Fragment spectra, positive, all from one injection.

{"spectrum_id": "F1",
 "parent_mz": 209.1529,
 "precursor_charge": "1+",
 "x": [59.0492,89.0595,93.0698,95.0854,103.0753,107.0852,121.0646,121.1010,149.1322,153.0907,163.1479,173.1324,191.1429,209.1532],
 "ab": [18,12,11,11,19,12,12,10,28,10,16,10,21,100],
 "annotation": ["C3H7O+","","C7H9+","C7H11+","C5H11O2+","C8H11+","C8H9O+ loss of C5H12O","C9H13+ loss of C4H8O2","C11H17+ loss of C2H4O2","C9H13O2+ loss of C4H8","C12H19+ loss of CH2O2","C13H17+ loss of 2 H2O","C13H19O+ loss of H2O","C13H21O2+ (precursor)"]}
Assignment: Ion C13H21O2+, likely [M+H]+ of C13H20O2; structure open. Retention 1069 s.

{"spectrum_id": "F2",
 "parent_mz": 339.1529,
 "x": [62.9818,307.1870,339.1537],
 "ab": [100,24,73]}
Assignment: Unassigned. Retention 1071 s.

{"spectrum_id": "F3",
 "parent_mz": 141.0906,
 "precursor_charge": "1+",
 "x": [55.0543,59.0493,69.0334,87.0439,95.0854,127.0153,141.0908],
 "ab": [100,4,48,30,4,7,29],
 "annotation": ["C4H7+ loss of C4H6O2","","C4H5O+ loss of C4H8O","C4H7O2+ loss of C4H6","C7H11+ loss of CH2O2","","C8H13O2+ (precursor)"]}
Assignment: The ion is C8H13O2+. Retention 1072 s.

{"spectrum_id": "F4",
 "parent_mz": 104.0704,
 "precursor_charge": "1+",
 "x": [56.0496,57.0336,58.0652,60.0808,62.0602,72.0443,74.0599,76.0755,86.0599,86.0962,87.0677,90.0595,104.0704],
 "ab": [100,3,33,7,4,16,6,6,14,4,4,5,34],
 "annotation": ["C3H6N+ loss of CH4O2","","C3H8N+ loss of CH2O2","C3H10N+ loss of CO2","","C3H6NO+ loss of CH4O","C3H8NO+ loss of CH2O","C3H10NO+ loss of CO","C4H8NO+ loss of H2O","","","","C4H10NO2+ (precursor)"]}
Assignment: The ion is C4H10NO2+. Retention 1076 s.

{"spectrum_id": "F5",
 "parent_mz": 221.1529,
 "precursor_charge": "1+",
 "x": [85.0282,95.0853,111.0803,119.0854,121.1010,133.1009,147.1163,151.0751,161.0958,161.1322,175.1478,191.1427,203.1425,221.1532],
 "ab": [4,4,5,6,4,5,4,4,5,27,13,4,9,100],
 "annotation": ["C4H5O2+","C7H11+","C7H11O+","C9H11+","C9H13+","C10H13+ loss of C4H8O2","C11H15+ loss of C3H6O2","C9H11O2+ loss of C5H10","C11H13O+ loss of C3H8O","C12H17+ loss of C2H4O2","C13H19+ loss of CH2O2","C13H19O+ loss of CH2O","C14H19O+ loss of H2O","C14H21O2+ (precursor)"]}
Assignment: The ion is C14H21O2+. Retention 1076 s.

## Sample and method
Mass spectrometer: Q Exactive HF
Setting: river, Luxembourg monitoring
Method: LC-HRMS Q Exactive HF, positive mode
Material: river surface water
Extract: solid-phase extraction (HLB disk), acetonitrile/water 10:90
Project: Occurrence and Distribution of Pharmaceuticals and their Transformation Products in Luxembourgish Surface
